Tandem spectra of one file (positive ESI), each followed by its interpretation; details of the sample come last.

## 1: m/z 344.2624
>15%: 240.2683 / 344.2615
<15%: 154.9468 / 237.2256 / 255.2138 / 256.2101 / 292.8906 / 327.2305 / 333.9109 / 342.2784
No confident match or formula. Eluted at 350 s.

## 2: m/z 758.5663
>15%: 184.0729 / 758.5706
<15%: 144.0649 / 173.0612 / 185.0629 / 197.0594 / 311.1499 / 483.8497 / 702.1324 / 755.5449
Level 3: PC 34:2 | C42H80NO8P | [M+H]+. Only the total of carbons and double bonds is known. Eluted at 357 s.
Assigned peaks: 758.5706 = C42H81NO8P+ precursor; 197.0594 = C13H9O2+; 184.0729 = C5H15NO4P+

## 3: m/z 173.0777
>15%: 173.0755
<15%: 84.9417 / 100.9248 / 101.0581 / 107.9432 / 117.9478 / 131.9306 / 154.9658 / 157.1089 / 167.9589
Unknown. Eluted at 387 s.

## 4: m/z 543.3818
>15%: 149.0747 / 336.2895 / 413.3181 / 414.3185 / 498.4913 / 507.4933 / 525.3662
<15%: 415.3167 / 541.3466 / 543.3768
Unknown. Eluted at 445 s.

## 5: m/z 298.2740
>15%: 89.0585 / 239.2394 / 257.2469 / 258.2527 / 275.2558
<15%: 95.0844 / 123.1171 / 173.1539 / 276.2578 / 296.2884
The ion is C18H36NO2+. This ion alone may not settle the call. Confidence 0.94. Eluted at 464 s.
Assigned peaks: 257.2469 = C16H33O2+ (C2H3N lost); 173.1539 = C10H21O2+; 123.1171 = C9H15+; 95.0844 = C7H11+

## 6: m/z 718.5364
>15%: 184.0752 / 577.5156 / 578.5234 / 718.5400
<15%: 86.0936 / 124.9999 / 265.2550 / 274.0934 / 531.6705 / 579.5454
The ion is C39H77NO8P+. Confidence 1.00. Eluted at 520 s.
Assigned peaks: 718.5400 = C39H77NO8P+ precursor; 578.5234 = C33H73NO4P+; 577.5156 = C37H69O4+; 184.0752 = C12H10NO+; 124.9999 = C2H6O4P+

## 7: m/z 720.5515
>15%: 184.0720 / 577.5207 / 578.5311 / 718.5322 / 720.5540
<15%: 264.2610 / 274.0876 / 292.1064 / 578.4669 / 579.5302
The ion is C39H79NO8P+. Confidence 0.91. Eluted at 527 s.
Assigned peaks: 720.5540 = C39H79NO8P+ precursor; 579.5302 = C37H71O4+; 184.0720 = C5H15NO4P+

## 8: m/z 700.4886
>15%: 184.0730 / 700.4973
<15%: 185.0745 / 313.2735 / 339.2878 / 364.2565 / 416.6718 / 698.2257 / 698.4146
Fragments are those of a phosphatidylcholine. Mass fits PC 30:3, C38H70NO8P, as [M+H]+. Eluted at 546 s.
Assigned peaks: 339.2878 = C21H39O3+; 313.2735 = C19H37O3+; 184.0730 = C5H15NO4P+

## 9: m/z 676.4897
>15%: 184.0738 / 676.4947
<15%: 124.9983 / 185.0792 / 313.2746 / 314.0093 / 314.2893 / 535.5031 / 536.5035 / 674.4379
Fragments are those of a phosphatidylcholine. Mass fits PC 28:1, C36H70NO8P, as [M+H]+. Eluted at 556 s.
Assigned peaks: 676.4947 = C36H71NO8P+ precursor; 536.5035 = C34H66NO3+

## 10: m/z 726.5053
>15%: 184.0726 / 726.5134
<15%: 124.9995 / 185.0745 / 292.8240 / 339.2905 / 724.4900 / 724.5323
PC 32:4, C40H72NO8P, [M+H]+; phosphatidylcholine by its class-specific fragments. Sum composition; the individual chains are not resolved. Eluted at 560 s.
Assigned peaks: 184.0726 = C5H15NO4P+; 124.9995 = C2H6O4P+

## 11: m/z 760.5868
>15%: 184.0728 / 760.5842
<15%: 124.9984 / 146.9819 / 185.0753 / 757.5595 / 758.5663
Ion C42H83NO8P+, likely [M+H]+ of C42H82NO8P; structure open. Likely class: Glycerophospholipids. Confidence 0.95. Eluted at 578 s.
Assigned peaks: 760.5842 = C42H83NO8P+ precursor; 184.0728 = C5H15NO4P+

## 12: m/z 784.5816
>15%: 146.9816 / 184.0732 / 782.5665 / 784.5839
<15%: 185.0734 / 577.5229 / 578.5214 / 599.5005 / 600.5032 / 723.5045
Ion C44H83NO8P+, likely [M+H]+ of C44H82NO8P; structure open. Confidence 0.95. Eluted at 582 s.
Assigned peaks: 784.5839 = C44H83NO8P+ precursor; 599.5005 = C39H67O4+; 184.0732 = C5H15NO4P+

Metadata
Organism: Mus musculus
Acquired on: Bruker impact HD (Q-TOF)
Study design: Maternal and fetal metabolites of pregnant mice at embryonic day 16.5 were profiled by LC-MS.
Sample metadata: time: embryonic day 16.5
Dataset: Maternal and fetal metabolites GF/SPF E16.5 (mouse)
Tags: Fetomaternal, Germ-Free, Pregnancy, Microbiome
Repository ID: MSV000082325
